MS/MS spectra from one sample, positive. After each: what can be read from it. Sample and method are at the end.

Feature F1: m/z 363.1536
{100.1176, 32}
{109.9083, 42}
{136.0757, 357} <C8H10NO+>
{165.0547, 598} <C9H9O3+ (C9H14N2O3 lost)>
{182.0813, 999} <C9H12NO3+ (C9H11NO3 lost)>
ID: Composition C18H23N2O6+; not identified further. Likely class: Carboxylic acids and derivatives. RT = 238 s

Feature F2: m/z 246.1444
{72.0807, 137} <C4H10N+ (C6H10N2O4 lost)>
{83.0602, 107} <C4H7N2+ (C6H13NO4 lost)>
{84.0443, 119} <C4H6NO+ (C6H14N2O3 lost)>
{101.0708, 53} <C4H9N2O+ (C6H11NO3 lost)>
{118.0862, 220} <C5H12NO2+ (C5H8N2O2 lost)>
{143.1177, 150} <C7H15N2O+ (C3H5NO3 lost)>
{171.1131, 60} <C8H15N2O2+ (C2H5NO2 lost)>
{174.1025, 68} <C10H12N3+ (H8O4 lost)>
{182.1287, 85} <C9H16N3O+ (CH2O2 + H2O lost)>
{183.1127, 539} <C9H15N2O2+ (CH5NO2 lost)>
{211.1075, 52} <C10H15N2O3+ (H2O + NH3 lost)>
{228.1340, 999} <C10H18N3O3+ (H2O lost)>
{229.1180, 504} <C10H17N2O4+ (NH3 lost)>
{246.1467, 61} <C10H20N3O4+ precursor>
ID: Ion C10H20N3O4+, likely [M+H]+ of C10H19N3O4; structure open. Likely class: Carboxylic acids and derivatives. RT = 243 s.
Possible structures for C10H19N3O4 [M+H]+ (probability): Glutaminyl-Valine, CC(C)C(NC(=O)C(N)CCC(N)=O)C(=O)O: 45%; not listed: 55%

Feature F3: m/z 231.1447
{70.0651, 50} <C4H8N+ (C5H11N3O3 lost)>
{100.0756, 217} <C5H10NO+ (C4H9N3O2 lost)>
{101.0789, 152}
{112.0869, 35} <C5H10N3+ (C4H9NO3 lost)>
{113.0708, 55} <C5H9N2O+ (C4H10N2O2 lost)>
{115.0865, 62} <C5H11N2O+ (C4H8N2O2 lost)>
{116.0704, 37} <C5H10NO2+ (C4H9N3O lost)>
{158.0809, 34} <C7H12NO3+ (C2H7N3 lost)>
{158.0925, 76} <C6H12N3O2+ (C3H7NO lost)>
{171.1127, 90} <C8H15N2O2+ (CH4N2O lost)>
{172.0966, 194} <C8H14NO3+ (CH5N3 lost)>
{175.1188, 93} <C6H15N4O2+ (C3H4O lost)>
{214.1184, 174} <C9H16N3O3+ (NH3 lost)>
{231.1451, 999} <C9H19N4O3+ precursor>
ID: Ion C9H19N4O3+, likely [M+H]+ of C9H18N4O3; structure open. Likely class: Carboxylic acids and derivatives. RT = 245 s

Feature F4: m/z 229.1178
{72.0808, 412} <C4H10N+ (C6H7NO4 lost)>
{83.0602, 55} <C4H7N2+ (C6H10O4 lost)>
{84.0443, 367} <C4H6NO+ (C6H11NO3 lost)>
{118.0862, 551} <C5H12NO2+ (C5H5NO2 lost)>
{138.0914, 36}
{144.9610, 35}
{155.1180, 46} <C8H15N2O+ (C2H2O3 lost)>
{183.1128, 999} <C9H15N2O2+ (CH2O2 lost)>
{184.0968, 60} <C9H14NO3+ (CH3NO lost)>
{211.1079, 42} <C10H15N2O3+ (H2O lost)>
{229.1180, 174} <C10H17N2O4+ precursor>
ID: Composition C10H17N2O4+; not identified further. Likely class: Carboxylic acids and derivatives. RT = 245 s

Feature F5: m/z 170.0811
{152.0704, 37} <C8H10NO2+ (H2O lost)>
{155.0575, 914} <C7H9NO3+•>
{170.0810, 999} <C8H12NO3+ precursor>
ID: Ion C8H12NO3+, likely [M+H]+ of C8H11NO3; structure open. RT = 248 s

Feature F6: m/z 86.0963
{56.0498, 59} <C3H6N+ (C2H6 lost)>
{57.0576, 224}
{58.0654, 72} <C3H8N+ (C2H4 lost)>
{67.0542, 26}
{69.0700, 809} <C5H9+ (NH3 lost)>
{86.0964, 999} <C5H12N+ precursor>
ID: Ion C5H12N+, likely [M+H]+ of C5H11N; structure open. RT = 254 s

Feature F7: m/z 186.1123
{82.0648, 47} <C5H8N+ (C4H8O3 lost)>
{84.0444, 55} <C4H6NO+ (C5H10O2 lost)>
{85.0285, 37}
{86.0963, 32}
{114.0549, 46} <C5H8NO2+ (C4H8O lost)>
{126.0547, 46} <C6H8NO2+ (C3H8O lost)>
{128.0704, 999} <C6H10NO2+ (C3H6O lost)>
{140.0702, 91} <C7H10NO2+ (C2H6O lost)>
{140.1070, 79} <C8H14NO+ (CH2O2 lost)>
{144.0654, 38}
{158.0812, 126} <C7H12NO3+ (C2H4 lost)>
{169.0968, 41}
{186.1111, 252} <C9H16NO3+ precursor>
ID: Composition C9H16NO3+; not identified further. Likely class: Carboxylic acids and derivatives. RT = 254 s

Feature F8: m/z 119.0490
{59.9305, 96}
{65.0388, 41} <C5H5+ (C3H2O lost)>
{72.0808, 39}
{73.0840, 99}
{91.0541, 999} <C7H7+ (CO lost)>
{119.0491, 522} <C8H7O+ precursor>
ID: Composition C8H7O+; not identified further. Possibly formed in the source. RT = 255 s

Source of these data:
Organism: Homo sapiens
Extract: wet
Method: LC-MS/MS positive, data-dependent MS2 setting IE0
Material: stool
Treatment: omnivore diet
Project: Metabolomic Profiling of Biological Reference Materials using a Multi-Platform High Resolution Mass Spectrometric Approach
